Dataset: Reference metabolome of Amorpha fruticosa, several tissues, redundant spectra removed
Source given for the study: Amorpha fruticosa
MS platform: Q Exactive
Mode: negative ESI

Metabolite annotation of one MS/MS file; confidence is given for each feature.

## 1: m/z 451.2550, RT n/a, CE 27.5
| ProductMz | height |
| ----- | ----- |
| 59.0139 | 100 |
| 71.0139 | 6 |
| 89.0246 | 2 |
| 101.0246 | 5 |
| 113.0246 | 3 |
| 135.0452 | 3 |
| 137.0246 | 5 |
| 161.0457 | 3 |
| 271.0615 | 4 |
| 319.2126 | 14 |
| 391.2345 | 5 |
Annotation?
Composition C21H39O10-; not identified further. Estimated probability 0.99.
Peak formulas, by exact mass: 391.2345 C19H35O8- (C2H4O2 lost); 319.2126 C16H31O6- (C5H8O4 lost); 137.0246 C7H5O3-; 101.0246 C4H5O3-; 71.0139 C3H3O2-; 59.0139 C2H3O2-

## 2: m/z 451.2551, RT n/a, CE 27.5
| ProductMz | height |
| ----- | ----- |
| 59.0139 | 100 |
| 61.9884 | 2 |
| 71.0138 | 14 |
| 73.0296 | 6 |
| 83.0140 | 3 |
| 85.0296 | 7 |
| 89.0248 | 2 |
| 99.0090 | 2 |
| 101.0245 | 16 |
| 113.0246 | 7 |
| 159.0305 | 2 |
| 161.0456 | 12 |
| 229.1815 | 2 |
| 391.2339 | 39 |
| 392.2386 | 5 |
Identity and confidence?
Level 3: related to the [M+HCOO]- ion of a known compound, CC(O)CCC1C(COC2OC(CO)C(O)C(O)C2O)CC(O)CC1(C)C, with +CH2 (+14.0157 Da). (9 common, 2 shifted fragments) Likely C20H38O8, observed as [M+HCOO]-. Reads as one more CH2 (methylated form or homolog).
Peak formulas, by exact mass: 391.2339 C19H35O8- (C2H4O2 lost); 161.0456 C6H9O5-; 159.0305 C6H7O5-; 113.0246 C5H5O3-; 101.0245 C4H5O3-; 99.0090 C4H3O3-; 89.0248 C3H5O3-; 85.0296 C4H5O2-; 83.0140 C4H3O2-; 73.0296 C3H5O2-; 71.0138 C3H3O2-; 59.0139 C2H3O2-

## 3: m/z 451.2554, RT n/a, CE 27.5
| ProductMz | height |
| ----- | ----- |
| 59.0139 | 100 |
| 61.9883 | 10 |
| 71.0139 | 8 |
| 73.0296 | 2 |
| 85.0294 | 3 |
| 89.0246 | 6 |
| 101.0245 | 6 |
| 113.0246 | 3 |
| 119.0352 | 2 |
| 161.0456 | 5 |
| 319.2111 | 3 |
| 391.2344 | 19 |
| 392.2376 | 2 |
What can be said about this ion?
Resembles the [M+HCOO]- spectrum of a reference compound (CC(O)CCC1C(COC2OC(CO)C(O)C(O)C2O)CC(O)CC1(C)C, m/z 437.2392); the precursor differs by +CH2. (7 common, 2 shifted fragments) Ion C21H39O10-, neutral C20H38O8. Likely change: one more CH2 (methylated form or homolog). The scaffold is a hypothesis.
Peak formulas, by exact mass: 391.2344 C19H35O8- (C2H4O2 lost); 161.0456 C6H9O5-; 113.0246 C5H5O3-; 101.0245 C4H5O3-; 89.0246 C3H5O3-; 85.0294 C4H5O2-; 73.0296 C3H5O2-; 71.0139 C3H3O2-; 59.0139 C2H3O2-

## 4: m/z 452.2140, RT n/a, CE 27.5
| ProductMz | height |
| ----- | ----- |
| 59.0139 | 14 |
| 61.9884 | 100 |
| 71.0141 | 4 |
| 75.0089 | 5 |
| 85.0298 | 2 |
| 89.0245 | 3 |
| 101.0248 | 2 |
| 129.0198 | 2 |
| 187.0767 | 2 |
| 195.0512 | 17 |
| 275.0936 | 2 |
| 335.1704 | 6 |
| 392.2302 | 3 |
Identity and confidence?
Precursor ion composition C19H34NO11-; no structure assigned.
Peak formulas, by exact mass: 195.0512 C6H11O7-; 75.0089 C2H3O3-; 71.0141 C3H3O2-; 59.0139 C2H3O2-

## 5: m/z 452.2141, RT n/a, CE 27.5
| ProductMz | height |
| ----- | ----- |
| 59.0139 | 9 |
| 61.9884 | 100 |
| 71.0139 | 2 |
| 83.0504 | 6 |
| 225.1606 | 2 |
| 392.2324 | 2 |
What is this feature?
The ion is best explained as C19H34NO11-.
Peak formulas, by exact mass: 83.0504 C5H7O-; 59.0139 C2H3O2-

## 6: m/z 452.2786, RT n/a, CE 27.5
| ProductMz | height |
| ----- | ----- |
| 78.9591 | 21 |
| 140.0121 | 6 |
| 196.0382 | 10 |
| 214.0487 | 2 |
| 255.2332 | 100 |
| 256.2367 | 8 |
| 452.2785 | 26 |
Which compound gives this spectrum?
Lipid: LPE 16:0 (C21H44NO7P, [M-H]-). Branching and the place of the chain on the backbone are not determined.
Peak formulas, by exact mass: 452.2785 precursor; 255.2332 C16H31O2- (C5H12NO5P lost); 196.0382 C5H11NO5P-; 140.0121 C2H7NO4P-; 78.9591 O3P-

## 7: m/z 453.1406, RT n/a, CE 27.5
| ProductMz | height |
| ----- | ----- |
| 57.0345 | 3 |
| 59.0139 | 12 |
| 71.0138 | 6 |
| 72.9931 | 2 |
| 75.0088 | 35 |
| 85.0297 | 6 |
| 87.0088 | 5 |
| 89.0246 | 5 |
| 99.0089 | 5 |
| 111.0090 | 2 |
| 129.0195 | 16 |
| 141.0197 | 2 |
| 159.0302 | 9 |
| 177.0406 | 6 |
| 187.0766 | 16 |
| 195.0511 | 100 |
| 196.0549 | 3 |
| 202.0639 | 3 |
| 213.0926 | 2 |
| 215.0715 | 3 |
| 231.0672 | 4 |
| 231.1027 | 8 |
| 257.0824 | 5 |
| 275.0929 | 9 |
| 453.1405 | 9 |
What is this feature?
Ion C21H25O11-, likely [M-H]- of C21H26O11; structure open. Estimated probability 0.94.
Peak formulas, by exact mass: 453.1405 precursor; 275.0929 C15H15O5- (C6H10O6 lost); 257.0824 C15H13O4- (C6H12O7 lost); 231.1027 C14H15O3-; 231.0672 C13H11O4-; 195.0511 C6H11O7-; 187.0766 C12H11O2-; 177.0406 C6H9O6-; 159.0302 C6H7O5-; 129.0195 C5H5O4-; 99.0089 C4H3O3-; 89.0246 C3H5O3-; 87.0088 C3H3O3-; 85.0297 C4H5O2-; 75.0088 C2H3O3-; 71.0138 C3H3O2-; 59.0139 C2H3O2-

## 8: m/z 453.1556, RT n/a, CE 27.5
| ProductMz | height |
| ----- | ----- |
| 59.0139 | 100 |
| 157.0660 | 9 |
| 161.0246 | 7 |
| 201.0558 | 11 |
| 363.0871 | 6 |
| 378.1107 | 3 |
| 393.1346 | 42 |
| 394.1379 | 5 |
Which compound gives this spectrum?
Ion formula probably C25H25O8-. Estimated probability 0.87.
Peak formulas, by exact mass: 393.1346 C23H21O6- (C2H4O2 lost); 363.0871 C21H15O6- (C4H10O2 lost); 201.0558 C12H9O3-; 161.0246 C9H5O3-; 157.0660 C11H9O-; 59.0139 C2H3O2-

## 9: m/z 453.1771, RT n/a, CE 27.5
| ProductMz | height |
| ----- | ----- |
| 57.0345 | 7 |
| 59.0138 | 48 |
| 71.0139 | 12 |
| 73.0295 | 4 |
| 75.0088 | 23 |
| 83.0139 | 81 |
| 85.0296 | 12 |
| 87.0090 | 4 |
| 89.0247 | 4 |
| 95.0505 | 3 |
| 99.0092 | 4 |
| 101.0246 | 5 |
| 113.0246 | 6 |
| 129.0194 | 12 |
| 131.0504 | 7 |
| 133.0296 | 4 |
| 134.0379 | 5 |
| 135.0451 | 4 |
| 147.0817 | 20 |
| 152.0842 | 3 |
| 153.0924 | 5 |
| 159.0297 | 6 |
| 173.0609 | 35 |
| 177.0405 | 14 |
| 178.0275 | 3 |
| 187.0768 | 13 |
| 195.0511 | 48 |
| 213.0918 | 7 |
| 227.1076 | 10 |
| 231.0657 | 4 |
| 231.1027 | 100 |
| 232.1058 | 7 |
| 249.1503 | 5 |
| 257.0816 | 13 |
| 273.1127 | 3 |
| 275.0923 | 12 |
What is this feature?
Composition C22H29O10-; not identified further. Estimated probability 0.91.
Peak formulas, by exact mass: 275.0923 C15H15O5- (C7H14O5 lost); 257.0816 C15H13O4- (C7H16O6 lost); 249.1503 C15H21O3-; 231.1027 C14H15O3-; 227.1076 C15H15O2-; 213.0918 C14H13O2-; 195.0511 C6H11O7-; 187.0768 C12H11O2-; 177.0405 C6H9O6-; 173.0609 C11H9O2-; 159.0297 C6H7O5-; 153.0924 C9H13O2-; 147.0817 C10H11O-; 133.0296 C8H5O2-; 131.0504 C9H7O-; 129.0194 C5H5O4-; 113.0246 C5H5O3-; 101.0246 C4H5O3-; 99.0092 C4H3O3-; 89.0247 C3H5O3-; 85.0296 C4H5O2-; 83.0139 C4H3O2-; 75.0088 C2H3O3-; 71.0139 C3H3O2-; 59.0138 C2H3O2-; 57.0345 C3H5O-

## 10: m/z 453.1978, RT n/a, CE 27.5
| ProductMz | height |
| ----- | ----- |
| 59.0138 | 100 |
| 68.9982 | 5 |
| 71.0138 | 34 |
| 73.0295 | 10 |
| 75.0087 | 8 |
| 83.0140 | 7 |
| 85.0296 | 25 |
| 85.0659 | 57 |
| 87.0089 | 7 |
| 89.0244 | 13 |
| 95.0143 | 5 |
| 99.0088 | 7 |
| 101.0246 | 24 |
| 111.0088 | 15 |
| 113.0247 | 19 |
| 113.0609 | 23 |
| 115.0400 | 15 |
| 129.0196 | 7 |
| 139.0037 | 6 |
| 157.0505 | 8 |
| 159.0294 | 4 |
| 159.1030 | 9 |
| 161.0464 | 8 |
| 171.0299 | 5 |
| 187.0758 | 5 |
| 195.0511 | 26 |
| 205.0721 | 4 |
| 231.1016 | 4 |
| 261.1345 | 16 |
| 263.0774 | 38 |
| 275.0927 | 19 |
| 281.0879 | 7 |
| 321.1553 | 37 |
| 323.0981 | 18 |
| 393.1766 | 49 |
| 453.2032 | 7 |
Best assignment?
Ion formula probably C19H33O12-. Estimated probability 0.78.
Peak formulas, by exact mass: 453.2032 precursor; 393.1766 C17H29O10- (C2H4O2 lost); 323.0981 C12H19O10- (C7H14O2 lost); 321.1553 C14H25O8- (C5H8O4 lost); 281.0879 C10H17O9- (C9H16O3 lost); 263.0774 C10H15O8- (C9H18O4 lost); 261.1345 C12H21O6- (C7H12O6 lost); 195.0511 C6H11O7-; 187.0758 C12H11O2-; 171.0299 C7H7O5-; 161.0464 C6H9O5-; 159.1030 C8H15O3-; 159.0294 C6H7O5-; 157.0505 C7H9O4-; 129.0196 C5H5O4-; 115.0400 C5H7O3-; 113.0609 C6H9O2-; 113.0247 C5H5O3-; 111.0088 C5H3O3-; 101.0246 C4H5O3-; 99.0088 C4H3O3-; 95.0143 C5H3O2-; 89.0244 C3H5O3-; 87.0089 C3H3O3-; 85.0659 C5H9O-; 85.0296 C4H5O2-; 83.0140 C4H3O2-; 75.0087 C2H3O3-; 73.0295 C3H5O2-; 71.0138 C3H3O2-; 68.9982 C3HO2-; 59.0138 C2H3O2-

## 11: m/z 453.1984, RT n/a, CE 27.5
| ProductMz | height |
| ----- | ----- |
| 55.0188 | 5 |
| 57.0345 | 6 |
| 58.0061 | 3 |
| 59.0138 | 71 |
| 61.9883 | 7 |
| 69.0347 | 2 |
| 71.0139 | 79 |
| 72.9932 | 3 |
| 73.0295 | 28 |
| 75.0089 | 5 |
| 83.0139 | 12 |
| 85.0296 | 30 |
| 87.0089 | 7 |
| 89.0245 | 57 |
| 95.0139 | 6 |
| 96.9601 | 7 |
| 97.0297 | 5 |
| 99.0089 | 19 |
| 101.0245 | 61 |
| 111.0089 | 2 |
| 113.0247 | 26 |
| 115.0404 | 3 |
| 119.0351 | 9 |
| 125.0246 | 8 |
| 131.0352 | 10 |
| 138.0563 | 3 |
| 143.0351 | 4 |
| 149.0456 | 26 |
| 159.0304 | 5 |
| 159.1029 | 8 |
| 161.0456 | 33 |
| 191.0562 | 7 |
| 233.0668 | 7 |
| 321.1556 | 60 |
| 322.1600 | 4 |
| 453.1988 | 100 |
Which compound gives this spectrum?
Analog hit: 1-Octen-3-yl primeveroside | C=CC(CCCCC)OC1OC(COC2OCC(O)C(O)C2O)C(O)C(O)C1O | [M-H]- | delta +31.9898 | +O2. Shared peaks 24, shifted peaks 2. Ion C19H33O12-, neutral C19H34O12. Most simply two more oxygens, position undetermined. The link is tentative.
Peak formulas, by exact mass: 453.1988 precursor; 321.1556 C14H25O8- (C5H8O4 lost); 233.0668 C9H13O7-; 191.0562 C7H11O6-; 161.0456 C6H9O5-; 159.1029 C8H15O3-; 159.0304 C6H7O5-; 149.0456 C5H9O5-; 143.0351 C6H7O4-; 131.0352 C5H7O4-; 125.0246 C6H5O3-; 119.0351 C4H7O4-; 113.0247 C5H5O3-; 111.0089 C5H3O3-; 101.0245 C4H5O3-; 99.0089 C4H3O3-; 97.0297 C5H5O2-; 95.0139 C5H3O2-; 89.0245 C3H5O3-; 87.0089 C3H3O3-; 85.0296 C4H5O2-; 83.0139 C4H3O2-; 75.0089 C2H3O3-; 73.0295 C3H5O2-; 72.9932 C2HO3-; 71.0139 C3H3O2-; 69.0347 C4H5O-; 59.0138 C2H3O2-; 57.0345 C3H5O-

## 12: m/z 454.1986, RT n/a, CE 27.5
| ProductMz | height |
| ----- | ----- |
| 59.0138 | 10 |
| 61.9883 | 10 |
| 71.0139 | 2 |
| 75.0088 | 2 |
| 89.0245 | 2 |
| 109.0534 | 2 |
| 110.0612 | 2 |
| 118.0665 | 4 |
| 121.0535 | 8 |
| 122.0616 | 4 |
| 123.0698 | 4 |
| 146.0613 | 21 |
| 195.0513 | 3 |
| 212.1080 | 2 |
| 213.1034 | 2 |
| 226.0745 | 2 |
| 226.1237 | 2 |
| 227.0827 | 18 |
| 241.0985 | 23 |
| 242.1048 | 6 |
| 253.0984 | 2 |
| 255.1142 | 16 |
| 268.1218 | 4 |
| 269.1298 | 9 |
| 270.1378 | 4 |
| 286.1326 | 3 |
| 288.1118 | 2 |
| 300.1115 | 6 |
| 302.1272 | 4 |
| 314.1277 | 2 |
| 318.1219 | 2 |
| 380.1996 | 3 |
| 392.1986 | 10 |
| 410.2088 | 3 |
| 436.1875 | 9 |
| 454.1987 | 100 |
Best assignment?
Formula only (level 4): ion C24H28N3O6-; adduct uncertain.
Peak formulas, by exact mass: 454.1987 precursor; 436.1875 C24H26N3O5- (H2O lost); 410.2088 C23H28N3O4- (CO2 lost); 392.1986 C23H26N3O3- (CH2O3 lost); 302.1272 C16H18N2O4-•; 300.1115 C16H16N2O4-•; 288.1118 C15H16N2O4-•; 286.1326 C16H18N2O3-•; 270.1378 C16H18N2O2-•; 269.1298 C16H17N2O2- (C8H11NO4 lost); 268.1218 C16H16N2O2-•; 255.1142 C15H15N2O2- (C9H13NO4 lost); 253.0984 C15H13N2O2-; 241.0985 C14H13N2O2-; 227.0827 C13H11N2O2-; 226.1237 C15H16NO-; 213.1034 C13H13N2O-; 212.1080 C14H14NO-; 146.0613 C9H8NO-; 123.0698 C7H9NO-•; 122.0616 C7H8NO-; 121.0535 C7H7NO-•; 118.0665 C8H8N-; 110.0612 C6H8NO-; 89.0245 C3H5O3-; 75.0088 C2H3O3-; 71.0139 C3H3O2-; 59.0138 C2H3O2-

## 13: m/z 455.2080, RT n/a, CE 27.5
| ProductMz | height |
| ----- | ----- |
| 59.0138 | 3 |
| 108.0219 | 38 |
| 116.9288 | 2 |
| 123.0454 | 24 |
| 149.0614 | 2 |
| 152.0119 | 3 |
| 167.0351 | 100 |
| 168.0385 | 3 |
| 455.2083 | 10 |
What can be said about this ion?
Ion C26H31O7-, likely [M-H]- of C26H32O7; structure open. Estimated probability 0.77.
Peak formulas, by exact mass: 455.2083 precursor; 167.0351 C8H7O4-; 123.0454 C7H7O2-; 108.0219 C6H4O2-•

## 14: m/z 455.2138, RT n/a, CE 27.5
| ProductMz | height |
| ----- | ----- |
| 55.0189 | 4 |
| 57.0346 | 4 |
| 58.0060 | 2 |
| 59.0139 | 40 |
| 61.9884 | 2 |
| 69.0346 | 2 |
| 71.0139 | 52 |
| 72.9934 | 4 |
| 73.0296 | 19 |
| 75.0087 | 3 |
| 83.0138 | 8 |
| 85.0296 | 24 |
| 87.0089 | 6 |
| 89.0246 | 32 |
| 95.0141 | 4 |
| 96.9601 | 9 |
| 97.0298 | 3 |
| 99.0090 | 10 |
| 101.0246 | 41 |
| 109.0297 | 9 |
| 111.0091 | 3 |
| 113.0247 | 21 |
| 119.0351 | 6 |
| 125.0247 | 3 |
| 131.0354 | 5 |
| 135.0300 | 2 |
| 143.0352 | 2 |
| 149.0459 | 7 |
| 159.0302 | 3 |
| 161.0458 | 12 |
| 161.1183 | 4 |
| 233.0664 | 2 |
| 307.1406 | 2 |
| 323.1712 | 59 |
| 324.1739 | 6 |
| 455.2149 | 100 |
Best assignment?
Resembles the [M-H]- spectrum of 1-Octen-3-yl primeveroside (C=CC(CCCCC)OC1OC(COC2OCC(O)C(O)C2O)C(O)C(O)C1O, m/z 421.2079); the precursor differs by +H2O2. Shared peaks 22, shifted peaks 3. Likely C19H36O12, observed as [M-H]-. Probably two hydroxyls across a double bond; the site is not known. The scaffold is a hypothesis.
Peak formulas, by exact mass: 455.2149 precursor; 323.1712 C14H27O8- (C5H8O4 lost); 233.0664 C9H13O7-; 161.1183 C8H17O3-; 161.0458 C6H9O5-; 159.0302 C6H7O5-; 149.0459 C5H9O5-; 143.0352 C6H7O4-; 135.0300 C4H7O5-; 131.0354 C5H7O4-; 125.0247 C6H5O3-; 119.0351 C4H7O4-; 113.0247 C5H5O3-; 111.0091 C5H3O3-; 101.0246 C4H5O3-; 99.0090 C4H3O3-; 97.0298 C5H5O2-; 95.0141 C5H3O2-; 89.0246 C3H5O3-; 87.0089 C3H3O3-; 85.0296 C4H5O2-; 83.0138 C4H3O2-; 75.0087 C2H3O3-; 73.0296 C3H5O2-; 72.9934 C2HO3-; 71.0139 C3H3O2-; 69.0346 C4H5O-; 59.0139 C2H3O2-; 57.0346 C3H5O-

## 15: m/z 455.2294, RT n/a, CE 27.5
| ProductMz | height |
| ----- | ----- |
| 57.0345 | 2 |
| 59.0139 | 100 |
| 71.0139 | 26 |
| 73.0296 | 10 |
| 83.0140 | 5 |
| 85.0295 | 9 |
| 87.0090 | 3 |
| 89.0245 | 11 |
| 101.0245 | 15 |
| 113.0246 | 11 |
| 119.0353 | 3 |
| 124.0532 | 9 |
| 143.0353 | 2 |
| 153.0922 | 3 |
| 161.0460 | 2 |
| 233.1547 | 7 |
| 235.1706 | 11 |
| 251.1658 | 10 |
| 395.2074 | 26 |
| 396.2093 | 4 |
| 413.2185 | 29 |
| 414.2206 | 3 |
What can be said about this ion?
Composition C23H35O9-; not identified further. Estimated probability 1.00.
Peak formulas, by exact mass: 413.2185 C21H33O8- (C2H2O lost); 395.2074 C21H31O7- (C2H4O2 lost); 251.1658 C15H23O3-; 235.1706 C15H23O2-; 233.1547 C15H21O2-; 113.0246 C5H5O3-; 101.0245 C4H5O3-; 89.0245 C3H5O3-; 85.0295 C4H5O2-; 83.0140 C4H3O2-; 73.0296 C3H5O2-; 71.0139 C3H3O2-; 59.0139 C2H3O2-

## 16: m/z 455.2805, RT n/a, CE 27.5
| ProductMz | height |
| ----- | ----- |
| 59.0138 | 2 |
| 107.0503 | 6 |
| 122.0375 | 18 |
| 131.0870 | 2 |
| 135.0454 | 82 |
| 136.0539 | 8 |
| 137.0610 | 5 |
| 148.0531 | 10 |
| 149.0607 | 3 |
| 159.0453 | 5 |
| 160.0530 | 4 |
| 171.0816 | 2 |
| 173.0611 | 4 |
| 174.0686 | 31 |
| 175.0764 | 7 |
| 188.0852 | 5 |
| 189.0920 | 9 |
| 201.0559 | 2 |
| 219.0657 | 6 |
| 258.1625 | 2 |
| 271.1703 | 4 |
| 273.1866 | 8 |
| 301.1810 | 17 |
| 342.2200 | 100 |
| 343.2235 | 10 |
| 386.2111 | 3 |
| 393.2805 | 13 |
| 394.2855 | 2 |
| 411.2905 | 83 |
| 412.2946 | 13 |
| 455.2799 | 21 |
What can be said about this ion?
Ion C28H39O5-, likely [M-H]- of C28H40O5; structure open. Estimated probability 0.99.
Peak formulas, by exact mass: 455.2799 precursor; 411.2905 C27H39O3- (CO2 lost); 393.2805 C27H37O2- (CH2O3 lost); 342.2200 C22H30O3-•; 301.1810 C19H25O3- (C9H14O2 lost); 273.1866 C18H25O2- (C10H14O3 lost); 219.0657 C12H11O4-; 189.0920 C12H13O2-; 175.0764 C11H11O2-; 174.0686 C11H10O2-•; 173.0611 C11H9O2-; 159.0453 C10H7O2-; 137.0610 C8H9O2-; 135.0454 C8H7O2-; 122.0375 C7H6O2-•; 107.0503 C7H7O-

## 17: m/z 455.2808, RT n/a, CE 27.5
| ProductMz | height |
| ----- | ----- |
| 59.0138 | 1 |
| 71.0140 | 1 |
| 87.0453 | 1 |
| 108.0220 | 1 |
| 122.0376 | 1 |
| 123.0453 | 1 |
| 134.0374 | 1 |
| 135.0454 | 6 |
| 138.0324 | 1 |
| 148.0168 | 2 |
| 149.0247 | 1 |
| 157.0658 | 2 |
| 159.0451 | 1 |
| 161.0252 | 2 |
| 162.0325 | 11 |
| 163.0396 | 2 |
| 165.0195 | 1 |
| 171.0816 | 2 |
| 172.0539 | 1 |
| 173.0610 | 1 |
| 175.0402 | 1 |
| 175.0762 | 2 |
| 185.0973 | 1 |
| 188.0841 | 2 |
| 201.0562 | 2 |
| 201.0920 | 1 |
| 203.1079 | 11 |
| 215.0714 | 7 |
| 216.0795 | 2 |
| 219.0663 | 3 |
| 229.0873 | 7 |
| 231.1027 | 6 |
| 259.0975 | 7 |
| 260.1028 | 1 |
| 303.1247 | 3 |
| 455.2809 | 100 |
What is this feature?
Ion C28H39O5-, likely [M-H]- of C28H40O5; structure open. Estimated probability 0.99.
Peak formulas, by exact mass: 455.2809 precursor; 303.1247 C17H19O5- (C11H20 lost); 259.0975 C15H15O4- (C13H24O lost); 231.1027 C14H15O3-; 229.0873 C14H13O3-; 219.0663 C12H11O4-; 216.0795 C13H12O3-•; 215.0714 C13H11O3-; 203.1079 C13H15O2-; 201.0920 C13H13O2-; 201.0562 C12H9O3-; 188.0841 C12H12O2-•; 185.0973 C13H13O-; 175.0762 C11H11O2-; 175.0402 C10H7O3-; 173.0610 C11H9O2-; 171.0816 C12H11O-; 165.0195 C8H5O4-; 163.0396 C9H7O3-; 162.0325 C9H6O3-•; 161.0252 C9H5O3-; 159.0451 C10H7O2-; 157.0658 C11H9O-; 149.0247 C8H5O3-; 135.0454 C8H7O2-; 134.0374 C8H6O2-•; 123.0453 C7H7O2-; 122.0376 C7H6O2-•; 87.0453 C4H7O2-; 71.0140 C3H3O2-; 59.0138 C2H3O2-
Ranked candidates for C28H40O5 [M-H]-: CC(C)=CCCC(C)=CCCC(C)(O)C(O)CCC(C)=CCc1cc(O)cc2c1OC(=O)C2 (in silico): 0.19; something else: 0.81

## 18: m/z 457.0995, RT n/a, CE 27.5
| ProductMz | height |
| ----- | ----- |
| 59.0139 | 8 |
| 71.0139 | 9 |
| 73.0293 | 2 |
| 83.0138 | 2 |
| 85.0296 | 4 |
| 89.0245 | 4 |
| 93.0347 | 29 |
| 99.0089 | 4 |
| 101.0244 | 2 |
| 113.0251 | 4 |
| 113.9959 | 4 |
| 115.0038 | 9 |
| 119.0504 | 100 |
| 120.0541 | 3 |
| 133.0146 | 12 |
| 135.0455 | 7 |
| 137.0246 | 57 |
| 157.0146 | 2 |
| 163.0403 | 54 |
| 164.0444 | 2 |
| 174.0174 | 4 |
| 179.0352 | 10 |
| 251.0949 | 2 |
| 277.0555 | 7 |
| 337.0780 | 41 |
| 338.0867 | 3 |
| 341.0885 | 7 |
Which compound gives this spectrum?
Ion formula probably C19H21O13-. Estimated probability 0.59.
Peak formulas, by exact mass: 341.0885 C15H17O9- (C4H4O4 lost); 337.0780 C12H17O11- (C7H4O2 lost); 179.0352 C9H7O4-; 163.0403 C9H7O3-; 137.0246 C7H5O3-; 135.0455 C8H7O2-; 133.0146 C4H5O5-; 119.0504 C8H7O-; 115.0038 C4H3O4-; 113.0251 C5H5O3-; 99.0089 C4H3O3-; 93.0347 C6H5O-; 85.0296 C4H5O2-; 71.0139 C3H3O2-; 59.0139 C2H3O2-
